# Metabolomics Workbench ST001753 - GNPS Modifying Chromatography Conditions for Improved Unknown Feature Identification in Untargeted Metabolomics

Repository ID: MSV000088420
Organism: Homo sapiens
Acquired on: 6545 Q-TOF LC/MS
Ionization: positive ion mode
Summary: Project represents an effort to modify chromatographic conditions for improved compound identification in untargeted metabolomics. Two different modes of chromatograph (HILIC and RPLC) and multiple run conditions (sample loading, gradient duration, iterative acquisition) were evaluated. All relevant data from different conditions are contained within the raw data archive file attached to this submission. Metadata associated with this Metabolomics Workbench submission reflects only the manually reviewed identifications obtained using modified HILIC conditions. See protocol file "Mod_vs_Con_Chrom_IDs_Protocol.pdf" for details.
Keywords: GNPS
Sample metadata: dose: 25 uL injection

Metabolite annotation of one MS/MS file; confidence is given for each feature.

Spectrum(spectrumId="F1", charge="1+", rtSeconds=5246, pepmass=184.0738, peaks={184.0731: (1371, "C5H15NO4P+ (precursor)"), 166.0626: (510, "C5H13NO3P+ (H2O lost)"), 124.9997: (10000, "C2H6O4P+ (C3H9N lost)"), 104.1070: (910, "C5H14NO+ (HPO3 lost)"), 98.9842: (3608, "H4O4P+ (C5H11N lost)"), 86.0964: (9990, "C5H12N+ (H3PO4 lost)"), 80.9730: 113, 71.0735: 1571, 60.0811: (2502, "C3H10N+"), 58.0657: 166, 45.0339: (1103, "C2H5O+")})
Composition C5H15NO4P+; not identified further. (p = 1.00)

Spectrum(spectrumId="F2", charge="1+", rtSeconds=5248, pepmass=184.0738, peaks={184.0728: (1179, "C5H15NO4P+ (precursor)"), 166.0636: 940, 124.9999: (8804, "C2H6O4P+ (C3H9N lost)"), 104.1068: (663, "C5H14NO+ (HPO3 lost)"), 98.9844: (1985, "H4O4P+ (C5H11N lost)"), 86.0966: (10000, "C5H12N+ (H3PO4 lost)"), 80.9737: (458, "H2O3P+"), 71.0732: 1322, 70.0651: 138, 60.0809: (1665, "C3H10N+"), 45.0341: (1326, "C2H5O+")})
Composition C5H15NO4P+; not identified further. (p = 1.00)

Spectrum(spectrumId="F3", charge="1+", rtSeconds=5254, pepmass=862.6279, peaks={845.6161: 728, 844.6138: 4148, 682.5601: (311, "C40H76NO7+"), 538.5182: (556, "C34H68NO3+"), 521.5114: 1166, 520.5093: (10000, "C34H66NO2+"), 503.5014: 122, 502.4979: (931, "C34H64NO+"), 282.2783: (162, "C18H36NO+"), 264.2685: (1952, "C18H34N+"), 252.2683: (116, "C17H34N+")})
[M+H]+ of Hex2Cer 18:1;O2/16:0, C46H87NO13; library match, given at the level the spectrum supports. Double-bond positions are not determined. (dihexosylceramide)

Spectrum(spectrumId="F4", charge="1+", rtSeconds=5262, pepmass=808.5870, peaks={808.5839: (5068, "C46H83NO8P+ (precursor)"), 791.5766: 668, 790.5734: (4150, "C46H81NO7P+ (H2O lost)"), 185.0775: 290, 184.0732: (10000, "C5H15NO4P+"), 124.9990: 125, 104.1073: 112, 86.0968: 105})
phosphatidylcholine; PC 38:5; C46H82NO8P; [M+H]+.

Spectrum(spectrumId="F5", charge="1+", rtSeconds=5286, pepmass=415.3588, peaks={415.3561: (533, "C28H47O2+ (precursor)"), 219.1373: 291, 205.1224: (1565, "C13H17O2+"), 201.1270: 189, 192.1118: 118, 191.1065: (2664, "C12H15O2+"), 189.1266: 111, 187.1106: 152, 178.0937: 111, 177.0911: (2983, "C11H13O2+"), 175.1118: 136, 165.0912: (442, "C10H13O2+"), 164.0832: 111, 163.0755: 206, 161.0950: 190, 152.0804: 404, 151.0753: (10000, "C9H11O2+"), 150.0677: 357, 149.0955: 203, 135.0802: 295, 123.0802: 106, 111.1163: 182, 109.1005: 151, 97.1014: 244, 95.0851: 255, 85.1011: 329, 83.0855: 298, 81.0699: 170, 71.0859: (504, "C5H11+"), 69.0703: 261, 57.0701: (699, "C4H9+"), 43.0543: 158})
Composition C28H47O2+; not identified further. (p = 0.99).
Possible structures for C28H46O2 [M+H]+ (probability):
CC(C)=CCCC(C)CCCC(C)CCCC1(C)CCc2cc(O)c(C)c(C)c2O1: 0.15
CC(C)=CCCC(C)CCCC(C)CCCC1(C)CCc2c(C)c(O)cc(C)c2O1: 0.07
not listed: 0.78

Spectrum(spectrumId="F6", charge="1+", rtSeconds=5289, pepmass=700.5744, peaks={683.5630: 1279, 682.5604: (9419, "C40H76NO7+ (H2O lost)"), 521.5116: 1017, 520.5075: (8594, "C34H66NO2+"), 504.5125: 380, 503.5012: 359, 502.4972: (2852, "C34H64NO+"), 490.4974: (545, "C33H64NO+"), 444.3335: 207, 282.2797: (737, "C18H36NO+"), 265.2715: 659, 264.2684: (10000, "C18H34N+"), 256.2632: 271, 252.2685: (486, "C17H34N+"), 236.2370: 398, 184.0735: 2646, 81.0699: 114, 60.0446: 112})
Fragments are those of a hexosylceramide. Mass fits HexCer 18:1;O2/16:0, C40H77NO8, as [M+H]+.

Spectrum(spectrumId="F7", charge="1+", rtSeconds=5295, pepmass=369.3524, peaks={369.3518: (10000, "C27H45+ (precursor)"), 287.2731: (987, "C21H35+ (C6H10 lost)"), 259.2422: (1508, "C19H31+"), 257.2262: (1293, "C19H29+"), 243.2104: (1382, "C18H27+"), 233.2263: (1081, "C17H29+"), 229.1949: (878, "C17H25+"), 217.1949: (861, "C16H25+"), 215.1796: (2089, "C16H23+"), 203.1794: (1422, "C15H23+"), 201.1638: (1112, "C15H21+"), 189.1636: (1704, "C14H21+"), 175.1479: (3147, "C13H19+"), 163.1480: (1505, "C12H19+"), 161.1325: (7158, "C12H17+"), 149.1323: (2759, "C11H17+"), 147.1168: (6621, "C11H15+"), 137.1324: (953, "C10H17+"), 135.1167: (5225, "C10H15+"), 133.1009: (1508, "C10H13+"), 123.1165: (2336, "C9H15+"), 121.1012: (1747, "C9H13+"), 119.0853: (1035, "C9H11+"), 111.1166: (1320, "C8H15+"), 109.1012: (5044, "C8H13+"), 107.0855: (1458, "C8H11+"), 105.0697: (1025, "C8H9+"), 97.1010: (1903, "C7H13+"), 95.0855: (4980, "C7H11+"), 93.0697: (1010, "C7H9+"), 83.0856: (2610, "C6H11+"), 81.0699: (4309, "C6H9+"), 71.0858: (1689, "C5H11+"), 69.0700: (1656, "C5H9+"), 67.0545: (839, "C5H7+"), 57.0702: (1890, "C4H9+")})
Composition C27H45+; not identified further. Class: Steroids and steroid derivatives. (p = 1.00)

Spectrum(spectrumId="F8", charge="1+", rtSeconds=5313, pepmass=184.0738, peaks={184.0741: (1556, "C5H15NO4P+ (precursor)"), 166.0626: (2451, "C5H13NO3P+ (H2O lost)"), 124.9997: (7710, "C2H6O4P+ (C3H9N lost)"), 104.1061: 238, 98.9837: (1743, "H4O4P+ (C5H11N lost)"), 86.0962: (10000, "C5H12N+ (H3PO4 lost)"), 80.9737: 176, 71.0732: 2115, 70.0654: 257, 60.0809: (2178, "C3H10N+"), 56.0484: 181, 45.0337: (1758, "C2H5O+")})
Composition C5H15NO4P+; not identified further. (p = 1.00)

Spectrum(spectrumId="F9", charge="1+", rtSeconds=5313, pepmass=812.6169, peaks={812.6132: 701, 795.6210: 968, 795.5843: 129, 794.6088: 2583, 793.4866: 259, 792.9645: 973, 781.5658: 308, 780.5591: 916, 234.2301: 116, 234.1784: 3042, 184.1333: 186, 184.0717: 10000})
Level 3: PC 38:3 | C46H86NO8P | [M+H]+.

Spectrum(spectrumId="F10", charge="1+", rtSeconds=5314, pepmass=184.0738, peaks={184.0731: (1556, "C5H15NO4P+ (precursor)"), 166.0639: 288, 124.9998: (10000, "C2H6O4P+ (C3H9N lost)"), 104.1068: (534, "C5H14NO+ (HPO3 lost)"), 100.1100: 225, 98.9837: (3516, "H4O4P+ (C5H11N lost)"), 86.0964: (9199, "C5H12N+ (H3PO4 lost)"), 71.0724: 1908, 60.0807: (2080, "C3H10N+"), 45.0338: (2358, "C2H5O+")})
Composition C5H15NO4P+; not identified further. (p = 1.00)

Spectrum(spectrumId="F11", charge="1+", rtSeconds=5315, pepmass=121.0510, peaks={121.0509: (10000, "C5H5N4+ (precursor)"), 94.0400: (8423, "C4H4N3+ (HCN lost)"), 67.0292: (2822, "C3H3N2+ (C2H2N2 lost)"), 52.0186: (409, "C3H2N+ (C2H3N3 lost)"), 43.0289: 454, 40.0183: (119, "C2H2N+ (C3H3N3 lost)")})
[M+H]+, C5H4N4, c1ncc2nc[nH]c2n1, Purine [level 2] Isomers are not excluded. Belongs to Imidazopyrimidines.

Spectrum(spectrumId="F12", charge="1+", rtSeconds=5316, pepmass=121.0510, peaks={121.0507: (10000, "C5H5N4+ (precursor)"), 94.0400: (5747, "C4H4N3+ (HCN lost)"), 67.0295: (1226, "C3H3N2+ (C2H2N2 lost)"), 52.0182: (250, "C3H2N+ (C2H3N3 lost)"), 43.0297: 593, 40.0192: 105})
[M+H]+ of Purine (C5H4N4); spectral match. c1ncc2nc[nH]c2n1. Compound class: Organoheterocyclic compounds / Imidazopyrimidines.

Spectrum(spectrumId="F13", charge="1+", rtSeconds=5320, pepmass=86.0968, peaks={71.0727: 5781, 56.0496: (10000, "C3H6N+ (C2H6 lost)"), 43.0423: 1224, 42.0344: (3120, "C2H4N+ (C3H8 lost)")})
Composition C5H12N+; not identified further. (p = 0.95)

Spectrum(spectrumId="F14", charge="1+", rtSeconds=5321, pepmass=86.0968, peaks={86.0968: (1331, "C5H12N+ (precursor)"), 71.0720: 7329, 57.9355: 170, 56.0495: (10000, "C3H6N+ (C2H6 lost)"), 44.0518: 438, 43.0421: 1237, 42.0340: (1085, "C2H4N+ (C3H8 lost)")})
Composition C5H12N+; not identified further. (p = 1.00)

Spectrum(spectrumId="F15", charge="1+", rtSeconds=5322, pepmass=778.5391, peaks={778.5349: (10000, "C42H78NNaO8P+ (precursor)"), 755.5235: 74, 720.4670: 211, 719.4608: (2559, "C39H69NaO8P+ (C3H9N lost)"), 637.5613: 61, 596.4706: 369, 595.4676: 1302, 573.4901: 247, 520.0435: 119, 518.4308: 67, 503.3257: 101, 185.0807: 118, 184.0707: 469, 147.9843: 96, 146.9816: (825, "C2H5NaO4P+"), 111.0776: 67, 93.0693: (121, "C7H9+"), 86.0960: (479, "C5H12N+"), 85.0639: 55, 81.0688: 117, 55.0540: 69})
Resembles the [M+Na]+ spectrum of PC 34:1 (m/z 782.5670); the precursor differs by -H4. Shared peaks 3, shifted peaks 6. So [M+Na]+ of C42H78NO8P. Most simply four fewer hydrogens (two more double bonds or rings), position undetermined. Treat the relationship as a lead only.

Spectrum(spectrumId="F16", charge="1+", rtSeconds=5326, pepmass=369.3524, peaks={369.3519: (10000, "C27H45+ (precursor)"), 287.2715: 1120, 259.2409: (1104, "C19H31+"), 257.2271: 1141, 243.2099: (1492, "C18H27+"), 233.2217: 776, 229.1969: 834, 219.2089: 875, 217.1946: (1015, "C16H25+"), 215.1803: 1953, 205.1955: (1541, "C15H25+"), 203.1821: 1159, 201.1607: 1166, 193.1951: (991, "C14H25+"), 191.1808: 1027, 175.1474: (2434, "C13H19+"), 163.1498: 1377, 161.1322: (6465, "C12H17+"), 149.1318: (1821, "C11H17+"), 147.1164: (6338, "C11H15+"), 137.1320: (991, "C10H17+"), 135.1162: (3752, "C10H15+"), 133.0998: 1114, 123.1162: (1987, "C9H15+"), 121.1004: (1588, "C9H13+"), 111.1164: (818, "C8H15+"), 109.1011: (5679, "C8H13+"), 107.0863: (1161, "C8H11+"), 105.0692: (1103, "C8H9+"), 97.1019: (1454, "C7H13+"), 95.0854: (4370, "C7H11+"), 83.0860: (1865, "C6H11+"), 81.0696: (4443, "C6H9+"), 69.0693: (1868, "C5H9+"), 67.0548: (767, "C5H7+"), 57.0701: (1642, "C4H9+")})
Composition C27H45+; not identified further. Class: Steroids and steroid derivatives. (p = 1.00)

Spectrum(spectrumId="F17", charge="1+", rtSeconds=5340, pepmass=802.5374, peaks={802.5337: (10000, "C44H78NNaO8P+ (precursor)"), 784.5828: 94, 770.5550: 76, 759.4856: 132, 744.4732: 219, 743.4625: (2346, "C41H69NaO8P+ (C3H9N lost)"), 729.3096: 70, 720.7417: 97, 620.4717: 106, 619.4726: (1412, "C41H63O4+"), 619.3793: 78, 597.4872: (211, "C39H65O4+"), 585.4889: 153, 526.3312: 460, 524.3108: (130, "C26H48NNaO6P+"), 517.2720: 85, 500.3113: 190, 487.2326: 131, 478.3304: 188, 465.3061: 132, 464.3173: 63, 385.2745: (193, "C25H37O3+"), 359.2618: 165, 242.0930: 145, 185.0776: 173, 184.0725: 1245, 176.9931: 136, 163.0146: 149, 146.9819: (719, "C2H5NaO4P+"), 130.0746: 222, 124.9969: 60, 109.1027: 114, 95.0815: 91, 86.0958: (1332, "C5H12N+"), 67.0511: 88, 60.0816: (131, "C3H10N+")})
Likely formula C44H78NO8P ([M+Na]+, ion C44H78NNaO8P+). Class: Glycerophospholipids. (p = 0.92)

Spectrum(spectrumId="F18", charge="1+", rtSeconds=5341, pepmass=830.5718, peaks={830.5707: (7183, "C48H81NO8P+ (precursor)"), 185.0771: 180, 184.0738: (10000, "C5H15NO4P+"), 86.0961: 224})
Composition C48H81NO8P+; not identified further. Class: Glycerophospholipids. (p = 0.95)
